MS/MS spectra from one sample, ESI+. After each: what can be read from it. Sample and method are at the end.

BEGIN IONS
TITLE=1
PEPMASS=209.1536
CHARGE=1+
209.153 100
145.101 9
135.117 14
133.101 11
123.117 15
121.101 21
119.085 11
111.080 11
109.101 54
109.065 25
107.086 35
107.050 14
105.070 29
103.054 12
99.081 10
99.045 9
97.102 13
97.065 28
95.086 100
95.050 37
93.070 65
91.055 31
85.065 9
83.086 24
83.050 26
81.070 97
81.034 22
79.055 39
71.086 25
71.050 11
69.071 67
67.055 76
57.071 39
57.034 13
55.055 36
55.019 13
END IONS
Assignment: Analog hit: FA 18:3;O | [M+H-H2O]+ | delta -68.0626 | -C5H8. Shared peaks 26, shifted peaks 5. That gives C13H21O2+. The link is tentative. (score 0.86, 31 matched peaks). RT = 6 s.
Peak formulas, by exact mass: 55.055 C4H7+; 57.034 C3H5O+; 57.071 C4H9+; 67.055 C5H7+; 69.071 C5H9+; 71.086 C5H11+; 79.055 C6H7+; 81.034 C5H5O+; 81.070 C6H9+; 83.050 C5H7O+; 83.086 C6H11+; 91.055 C7H7+; 93.070 C7H9+; 95.050 C6H7O+; 95.086 C7H11+; 97.065 C6H9O+; 97.102 C7H13+; 99.081 C6H11O+; 103.054 C8H7+; 105.070 C8H9+; 107.086 C8H11+; 109.065 C7H9O+; 109.101 C8H13+; 111.080 C7H11O+; 119.085 C9H11+; 121.101 C9H13+; 123.117 C9H15+; 133.101 C10H13+; 135.117 C10H15+; 209.153 C13H21O2+ precursor

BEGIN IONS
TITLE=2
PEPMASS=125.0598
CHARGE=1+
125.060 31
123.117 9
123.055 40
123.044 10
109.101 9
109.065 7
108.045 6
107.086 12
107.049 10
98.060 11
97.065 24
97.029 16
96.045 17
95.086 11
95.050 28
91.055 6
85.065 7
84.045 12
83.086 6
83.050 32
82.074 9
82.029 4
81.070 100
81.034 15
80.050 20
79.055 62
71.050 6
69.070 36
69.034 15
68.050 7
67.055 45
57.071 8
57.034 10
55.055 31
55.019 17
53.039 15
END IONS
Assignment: C7H9O2+; most likely C7H8O2 as [M+H]+. No structure assigned. RT = 9 s.
Possible structures for C7H8O2 [M+H]+ (probability): Gastrodigenin, OCc1ccc(O)cc1, p=0.08; Methylhydroquinone, Cc1cc(O)ccc1O, p=0.07; 3-hydroxybenzyl alcohol, OCc1cccc(O)c1, p=0.04; Salicyl alcohol, OCc1ccccc1O, p=0.03; other, p=0.78
Peak formulas, by exact mass: 53.039 C4H5+; 55.019 C3H3O+; 55.055 C4H7+; 57.034 C3H5O+; 67.055 C5H7+; 69.034 C4H5O+; 69.070 C5H9+; 71.050 C4H7O+; 79.055 C6H7+; 81.034 C5H5O+; 81.070 C6H9+; 83.050 C5H7O+; 95.050 C6H7O+; 97.029 C5H5O2+; 97.065 C6H9O+; 107.049 C7H7O+; 125.060 C7H9O2+ precursor

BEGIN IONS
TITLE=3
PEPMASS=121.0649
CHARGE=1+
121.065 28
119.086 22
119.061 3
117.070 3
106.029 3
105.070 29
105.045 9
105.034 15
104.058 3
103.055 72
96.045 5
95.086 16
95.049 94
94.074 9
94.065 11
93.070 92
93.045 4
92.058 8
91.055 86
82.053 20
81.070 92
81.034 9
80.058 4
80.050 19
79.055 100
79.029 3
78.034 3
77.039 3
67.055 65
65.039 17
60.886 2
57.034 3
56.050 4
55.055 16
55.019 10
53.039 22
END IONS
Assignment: Composition C8H9O+; not identified further. RT = 10 s.
Peak formulas, by exact mass: 53.039 C4H5+; 55.019 C3H3O+; 55.055 C4H7+; 65.039 C5H5+; 67.055 C5H7+; 79.055 C6H7+; 81.034 C5H5O+; 91.055 C7H7+; 93.070 C7H9+; 95.049 C6H7O+; 103.055 C8H7+; 105.034 C7H5O+; 121.065 C8H9O+ precursor

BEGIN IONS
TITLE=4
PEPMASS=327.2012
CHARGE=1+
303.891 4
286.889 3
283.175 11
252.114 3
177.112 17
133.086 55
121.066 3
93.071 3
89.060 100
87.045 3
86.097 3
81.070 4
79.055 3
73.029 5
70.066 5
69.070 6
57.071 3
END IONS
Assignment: [M+H]+ of C14H30O8: heptaethylene glycol, OCCOCCOCCOCCOCCOCCOCCO. Class: Organooxygen compounds. RT = 129 s.
Possible structures for C14H30O8 [M+H]+ (probability): heptaethylene glycol, OCCOCCOCCOCCOCCOCCOCCO, p=0.98; other, p=0.02
Peak formulas, by exact mass: 69.070 C5H9+; 73.029 C3H5O2+; 89.060 C4H9O2+ from *CCOCCO; 133.086 C6H13O3+ from *CCOCCOCCO; 177.112 C8H17O4+ from *CCOCCOCCOCCO; 283.175 C12H27O7+

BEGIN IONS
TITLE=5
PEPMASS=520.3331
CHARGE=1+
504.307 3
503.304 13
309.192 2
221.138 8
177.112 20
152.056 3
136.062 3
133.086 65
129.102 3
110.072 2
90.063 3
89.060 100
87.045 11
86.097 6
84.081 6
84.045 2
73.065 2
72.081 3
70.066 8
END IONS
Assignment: Composition C22H50NO12+; not identified further. Class: Organooxygen compounds. RT = 134 s.
Peak formulas, by exact mass: 87.045 C4H7O2+; 89.060 C4H9O2+; 133.086 C6H13O3+; 177.112 C8H17O4+; 221.138 C10H21O5+

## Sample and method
Sample origin: Mus musculus
Instrument: Q Exactive
Method: C8 column, positive mode, Q Exactive
Extract: methanol-water (1:1)
Latitude and longitude as deposited: 35.19 N, 97.44 W
Material: heart slices
Study: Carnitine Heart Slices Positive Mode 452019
